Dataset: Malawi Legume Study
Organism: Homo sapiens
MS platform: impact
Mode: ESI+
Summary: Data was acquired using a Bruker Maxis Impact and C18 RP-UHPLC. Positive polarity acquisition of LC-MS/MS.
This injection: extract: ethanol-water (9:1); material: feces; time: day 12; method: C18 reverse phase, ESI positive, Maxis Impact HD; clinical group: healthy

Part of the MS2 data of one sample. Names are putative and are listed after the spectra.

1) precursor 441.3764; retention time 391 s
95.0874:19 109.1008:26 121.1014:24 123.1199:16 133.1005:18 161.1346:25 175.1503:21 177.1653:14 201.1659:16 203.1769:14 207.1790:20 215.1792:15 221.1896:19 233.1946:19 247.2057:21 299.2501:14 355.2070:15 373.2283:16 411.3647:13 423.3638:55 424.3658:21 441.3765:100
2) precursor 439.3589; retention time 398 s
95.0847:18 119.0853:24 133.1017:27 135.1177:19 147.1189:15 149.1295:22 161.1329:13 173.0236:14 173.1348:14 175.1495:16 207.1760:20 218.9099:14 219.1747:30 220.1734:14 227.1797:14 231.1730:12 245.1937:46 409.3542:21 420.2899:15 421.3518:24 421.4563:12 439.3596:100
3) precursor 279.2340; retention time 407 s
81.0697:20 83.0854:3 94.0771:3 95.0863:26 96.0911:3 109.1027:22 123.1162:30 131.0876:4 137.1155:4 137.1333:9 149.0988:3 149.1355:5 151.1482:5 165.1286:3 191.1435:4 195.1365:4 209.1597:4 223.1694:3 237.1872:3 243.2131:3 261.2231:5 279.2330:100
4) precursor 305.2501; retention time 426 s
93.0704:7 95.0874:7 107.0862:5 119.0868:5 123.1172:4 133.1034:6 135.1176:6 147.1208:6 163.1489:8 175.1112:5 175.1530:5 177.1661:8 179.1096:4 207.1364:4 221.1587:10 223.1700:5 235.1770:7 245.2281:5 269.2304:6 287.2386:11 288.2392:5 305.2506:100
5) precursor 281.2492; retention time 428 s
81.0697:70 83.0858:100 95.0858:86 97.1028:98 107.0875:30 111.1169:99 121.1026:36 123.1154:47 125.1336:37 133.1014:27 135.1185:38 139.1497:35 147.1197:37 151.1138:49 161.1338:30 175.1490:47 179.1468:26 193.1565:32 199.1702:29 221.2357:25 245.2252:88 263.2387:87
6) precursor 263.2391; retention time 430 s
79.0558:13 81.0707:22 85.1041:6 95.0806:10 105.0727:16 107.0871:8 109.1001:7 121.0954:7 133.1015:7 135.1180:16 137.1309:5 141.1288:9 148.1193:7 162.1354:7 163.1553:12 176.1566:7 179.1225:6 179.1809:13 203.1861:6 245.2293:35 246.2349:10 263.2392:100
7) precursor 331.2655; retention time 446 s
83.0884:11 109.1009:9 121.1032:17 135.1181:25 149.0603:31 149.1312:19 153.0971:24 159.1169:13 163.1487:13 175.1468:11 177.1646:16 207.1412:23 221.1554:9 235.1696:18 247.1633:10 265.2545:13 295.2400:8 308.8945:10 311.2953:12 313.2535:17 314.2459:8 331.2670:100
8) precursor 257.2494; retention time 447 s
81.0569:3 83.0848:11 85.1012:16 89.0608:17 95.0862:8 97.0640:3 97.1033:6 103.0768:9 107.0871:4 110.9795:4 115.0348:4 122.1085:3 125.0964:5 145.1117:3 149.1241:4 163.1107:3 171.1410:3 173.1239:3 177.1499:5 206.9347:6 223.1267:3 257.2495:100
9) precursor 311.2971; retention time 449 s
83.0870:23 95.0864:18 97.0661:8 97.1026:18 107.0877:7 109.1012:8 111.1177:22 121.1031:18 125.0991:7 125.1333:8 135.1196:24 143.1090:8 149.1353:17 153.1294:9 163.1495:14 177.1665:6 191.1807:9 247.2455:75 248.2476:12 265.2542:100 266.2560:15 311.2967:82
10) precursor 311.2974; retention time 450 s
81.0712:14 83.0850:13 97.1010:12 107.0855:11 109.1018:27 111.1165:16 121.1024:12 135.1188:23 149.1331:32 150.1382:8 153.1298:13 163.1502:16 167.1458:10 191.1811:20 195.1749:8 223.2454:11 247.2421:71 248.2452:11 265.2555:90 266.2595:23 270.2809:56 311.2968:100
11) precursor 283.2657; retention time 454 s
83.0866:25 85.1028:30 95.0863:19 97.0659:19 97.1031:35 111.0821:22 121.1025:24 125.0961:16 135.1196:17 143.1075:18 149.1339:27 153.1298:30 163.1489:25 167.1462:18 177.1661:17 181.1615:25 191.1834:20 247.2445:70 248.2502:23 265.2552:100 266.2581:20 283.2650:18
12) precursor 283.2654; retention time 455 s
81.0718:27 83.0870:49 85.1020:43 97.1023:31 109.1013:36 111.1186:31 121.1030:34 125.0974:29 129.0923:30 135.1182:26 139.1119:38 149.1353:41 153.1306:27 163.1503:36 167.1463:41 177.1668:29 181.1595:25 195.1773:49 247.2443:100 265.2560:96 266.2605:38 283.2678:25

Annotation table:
1 (441.3764): The ion is C30H49O2+.
Peak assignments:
95.0874 C7H11+
109.1008 C8H13+
121.1014 C9H13+
133.1005 C10H13+
161.1346 C12H17+
175.1503 C13H19+
177.1653 C13H21+
201.1659 C15H21+
215.1792 C16H23+
221.1896 C15H25O+
247.2057 C17H27O+
411.3647 C29H47O+ loss of CH2O
423.3638 C30H47O+ loss of H2O
441.3765 C30H49O2+ (precursor)
2 (439.3589): The ion is C30H47O2+.
Peak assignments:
95.0847 C7H11+
119.0853 C9H11+
133.1017 C10H13+
135.1177 C10H15+
147.1189 C11H15+
161.1329 C12H17+
173.1348 C13H17+
175.1495 C13H19+
207.1760 C14H23O+
219.1747 C15H23O+
227.1797 C17H23+
231.1730 C16H23O+
245.1937 C17H25O+
421.3518 C30H45O+ loss of H2O
439.3596 C30H47O2+ (precursor)
3 (279.2340): The ion is C18H31O2+. Likely class: Fatty Acyls.
Peak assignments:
81.0697 C6H9+
83.0854 C6H11+
95.0863 C7H11+
109.1027 C8H13+
123.1162 C9H15+
131.0876 C10H11+
137.1333 C10H17+
149.0988 C10H13O+
151.1482 C11H19+
165.1286 C11H17O+
191.1435 C13H19O+ loss of C5H12O
223.1694 C14H23O2+ loss of C4H8
237.1872 C15H25O2+ loss of C3H6
243.2131 C18H27+ loss of 2 H2O
261.2231 C18H29O+ loss of H2O
279.2330 C18H31O2+ (precursor)
4 (305.2501): The ion is C20H33O2+.
Peak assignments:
93.0704 C7H9+
95.0874 C7H11+
107.0862 C8H11+
119.0868 C9H11+
123.1172 C9H15+
133.1034 C10H13+
135.1176 C10H15+
163.1489 C12H19+
175.1112 C12H15O+
177.1661 C13H21+
179.1096 C11H15O2+
223.1700 C14H23O2+ loss of C6H10
245.2281 C18H29+ loss of C2H4O2
269.2304 C20H29+ loss of 2 H2O
287.2386 C20H31O+ loss of H2O
305.2506 C20H33O2+ (precursor)
5 (281.2492): The ion is C18H33O2+.
Peak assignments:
81.0697 C6H9+
83.0858 C6H11+
95.0858 C7H11+
97.1028 C7H13+
107.0875 C8H11+
111.1169 C8H15+
121.1026 C9H13+
125.1336 C9H17+
133.1014 C10H13+
135.1185 C10H15+
139.1497 C10H19+
151.1138 C10H15O+
199.1702 C12H23O2+ loss of C6H10
245.2252 C18H29+ loss of 2 H2O
263.2387 C18H31O+ loss of H2O
6 (263.2391): The ion is C18H31O+. May be an in-source fragment.
Peak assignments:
79.0558 C6H7+
81.0707 C6H9+
107.0871 C8H11+
109.1001 C8H13+
133.1015 C10H13+
135.1180 C10H15+
141.1288 C9H17O+
179.1809 C13H23+ loss of C5H8O
245.2293 C18H29+ loss of H2O
263.2392 C18H31O+ (precursor)
7 (331.2655): The ion is C22H35O2+.
Peak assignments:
109.1009 C8H13+
121.1032 C9H13+
135.1181 C10H15+
149.0603 C9H9O2+
159.1169 C12H15+
163.1487 C12H19+
177.1646 C13H21+
207.1412 C13H19O2+
221.1554 C14H21O2+
235.1696 C15H23O2+ loss of C7H12
265.2545 C18H33O+ loss of C4H2O
313.2535 C22H33O+ loss of H2O
331.2670 C22H35O2+ (precursor)
8 (257.2494): The ion is C16H33O2+. Likely class: Fatty Acyls.
Peak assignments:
83.0848 C6H11+
85.1012 C6H13+
95.0862 C7H11+
97.0640 C6H9O+
97.1033 C7H13+
103.0768 C5H11O2+
107.0871 C8H11+
125.0964 C8H13O+
171.1410 C10H19O2+ loss of C6H14
257.2495 C16H33O2+ (precursor)
Structure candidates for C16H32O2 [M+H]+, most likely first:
Methyl pentadecanoate, CCCCCCCCCCCCCCC(=O)OC 21%
Palmitic acid, CCCCCCCCCCCCCCCC(=O)O 4%
Ethyl myristate, CCCCCCCCCCCCCC(=O)OCC 4%
something else 71%
9 (311.2971): Likely formula C20H38O2 ([M+H]+, ion C20H39O2+). Likely class: Fatty Acyls.
Peak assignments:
83.0870 C6H11+
95.0864 C7H11+
97.0661 C6H9O+
97.1026 C7H13+
107.0877 C8H11+
109.1012 C8H13+
111.1177 C8H15+
121.1031 C9H13+
125.1333 C9H17+
143.1090 C8H15O2+
153.1294 C10H17O+
163.1495 C12H19+
247.2455 C18H31+ loss of C2H8O2
265.2542 C18H33O+ loss of C2H6O
311.2967 C20H39O2+ (precursor)
10 (311.2974): Likely formula C20H38O2 ([M+H]+, ion C20H39O2+). Likely class: Fatty Acyls.
Peak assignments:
81.0712 C6H9+
83.0850 C6H11+
97.1010 C7H13+
107.0855 C8H11+
109.1018 C8H13+
111.1165 C8H15+
121.1024 C9H13+
135.1188 C10H15+
149.1331 C11H17+
153.1298 C10H17O+
163.1502 C12H19+
167.1458 C11H19O+
195.1749 C13H23O+
223.2454 C16H31+ loss of C4H8O2
247.2421 C18H31+ loss of C2H8O2
265.2555 C18H33O+ loss of C2H6O
311.2968 C20H39O2+ (precursor)
11 (283.2657): Likely formula C18H34O2 ([M+H]+, ion C18H35O2+). Likely class: Fatty Acyls.
Peak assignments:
83.0866 C6H11+
85.1028 C6H13+
95.0863 C7H11+
97.0659 C6H9O+
97.1031 C7H13+
111.0821 C7H11O+
121.1025 C9H13+
125.0961 C8H13O+
143.1075 C8H15O2+
149.1339 C11H17+
153.1298 C10H17O+
181.1615 C12H21O+
247.2445 C18H31+ loss of 2 H2O
265.2552 C18H33O+ loss of H2O
283.2650 C18H35O2+ (precursor)
12 (283.2654): Likely formula C18H34O2 ([M+H]+, ion C18H35O2+). Likely class: Fatty Acyls.
Peak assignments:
81.0718 C6H9+
83.0870 C6H11+
85.1020 C6H13+
97.1023 C7H13+
109.1013 C8H13+
111.1186 C8H15+
121.1030 C9H13+
125.0974 C8H13O+
129.0923 C7H13O2+
135.1182 C10H15+
139.1119 C9H15O+
181.1595 C12H21O+
195.1773 C13H23O+ loss of C5H12O
247.2443 C18H31+ loss of 2 H2O
265.2560 C18H33O+ loss of H2O
283.2678 C18H35O2+ (precursor)
